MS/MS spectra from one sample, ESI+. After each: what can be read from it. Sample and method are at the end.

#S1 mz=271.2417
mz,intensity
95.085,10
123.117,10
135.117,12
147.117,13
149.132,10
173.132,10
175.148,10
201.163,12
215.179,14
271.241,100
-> The ion is C20H31+. Estimated probability 1.00. RT 20.8 min.
Peaks: m/z 271.241 precursor | m/z 215.179 C16H23+ (C4H8 lost) | m/z 201.163 C15H21+ (C5H10 lost) | m/z 175.148 C13H19+ (C7H12 lost) | m/z 173.132 C13H17+ (C7H14 lost) | m/z 149.132 C11H17+ | m/z 147.117 C11H15+ | m/z 135.117 C10H15+ | m/z 123.117 C9H15+ | m/z 95.085 C7H11+

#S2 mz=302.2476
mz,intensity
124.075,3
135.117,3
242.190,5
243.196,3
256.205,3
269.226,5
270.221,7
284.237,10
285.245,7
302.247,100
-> The ion is C20H32NO+. Estimated probability 0.99. RT 20.7 min.
Peaks: m/z 302.247 precursor | m/z 285.245 C20H31N+• | m/z 284.237 C20H30N+ (H2O lost) | m/z 270.221 C19H28N+ (CH4O lost) | m/z 256.205 C18H26N+ (C2H6O lost) | m/z 242.190 C17H24N+ (C3H8O lost) | m/z 135.117 C10H15+ | m/z 124.075 C7H10NO+

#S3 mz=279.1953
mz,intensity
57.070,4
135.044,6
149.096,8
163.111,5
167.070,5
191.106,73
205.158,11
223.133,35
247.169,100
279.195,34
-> Ion C17H27O3+, likely [M+H]+ of C17H26O3; structure open. Estimated probability 0.97. RT 20.7 min.
Peaks: m/z 279.195 precursor | m/z 247.169 C16H23O2+ (CH4O lost) | m/z 223.133 C13H19O3+ (C4H8 lost) | m/z 205.158 C14H21O+ (C3H6O2 lost) | m/z 191.106 C12H15O2+ (C5H12O lost) | m/z 167.070 C9H11O3+ | m/z 163.111 C11H15O+ | m/z 149.096 C10H13O+ | m/z 135.044 C8H7O2+

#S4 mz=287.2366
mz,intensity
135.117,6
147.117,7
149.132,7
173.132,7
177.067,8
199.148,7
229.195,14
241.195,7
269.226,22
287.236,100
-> The ion is C20H31O+. Estimated probability 1.00. RT 20.8 min.
Peaks: m/z 287.236 precursor | m/z 269.226 C20H29+ (H2O lost) | m/z 241.195 C18H25+ (C2H6O lost) | m/z 229.195 C17H25+ (C3H6O lost) | m/z 199.148 C15H19+ (C5H12O lost) | m/z 173.132 C13H17+ | m/z 149.132 C11H17+ | m/z 147.117 C11H15+ | m/z 135.117 C10H15+

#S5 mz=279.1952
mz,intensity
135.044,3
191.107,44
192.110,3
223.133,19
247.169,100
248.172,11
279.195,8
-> The ion is C17H27O3+. Estimated probability 1.00. RT 20.7 min.
Peaks: m/z 279.195 precursor | m/z 247.169 C16H23O2+ (CH4O lost) | m/z 223.133 C13H19O3+ (C4H8 lost) | m/z 191.107 C12H15O2+ (C5H12O lost)

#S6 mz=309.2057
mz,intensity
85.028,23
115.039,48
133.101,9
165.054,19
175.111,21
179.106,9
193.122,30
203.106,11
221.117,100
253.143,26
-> Ion C18H29O4+, likely [M+H]+ of C18H28O4; structure open. Estimated probability 0.82. RT 20.7 min.
Peaks: m/z 253.143 C14H21O4+ (C4H8 lost) | m/z 221.117 C13H17O3+ (C5H12O lost) | m/z 193.122 C12H17O2+ | m/z 179.106 C11H15O2+ | m/z 175.111 C12H15O+ | m/z 165.054 C9H9O3+ | m/z 133.101 C10H13+ | m/z 115.039 C5H7O3+ | m/z 85.028 C4H5O2+

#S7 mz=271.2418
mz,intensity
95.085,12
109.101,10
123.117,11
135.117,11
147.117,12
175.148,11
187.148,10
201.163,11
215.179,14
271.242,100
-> The ion is C20H31+. Estimated probability 1.00. RT 20.8 min.
Peaks: m/z 271.242 precursor | m/z 215.179 C16H23+ (C4H8 lost) | m/z 201.163 C15H21+ (C5H10 lost) | m/z 187.148 C14H19+ (C6H12 lost) | m/z 175.148 C13H19+ (C7H12 lost) | m/z 147.117 C11H15+ | m/z 135.117 C10H15+ | m/z 123.117 C9H15+ | m/z 109.101 C8H13+ | m/z 95.085 C7H11+

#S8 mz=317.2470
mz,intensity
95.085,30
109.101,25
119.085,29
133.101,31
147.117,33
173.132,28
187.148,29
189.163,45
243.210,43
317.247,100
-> The ion is C21H33O2+. Estimated probability 1.00. RT 20.8 min.
Peaks: m/z 317.247 precursor | m/z 243.210 C18H27+ (C3H6O2 lost) | m/z 189.163 C14H21+ | m/z 187.148 C14H19+ | m/z 173.132 C13H17+ | m/z 147.117 C11H15+ | m/z 133.101 C10H13+ | m/z 119.085 C9H11+ | m/z 109.101 C8H13+ | m/z 95.085 C7H11+

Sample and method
Species: Ostreopsis
Acquired on: LTQ Orbitrap Elite
Material: culture supernatant
Extract: PPL solid phase extraction at pH 2
Dataset: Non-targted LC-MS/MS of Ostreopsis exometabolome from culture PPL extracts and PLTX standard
Keywords: Ostreopsis, DOM, exometabolome
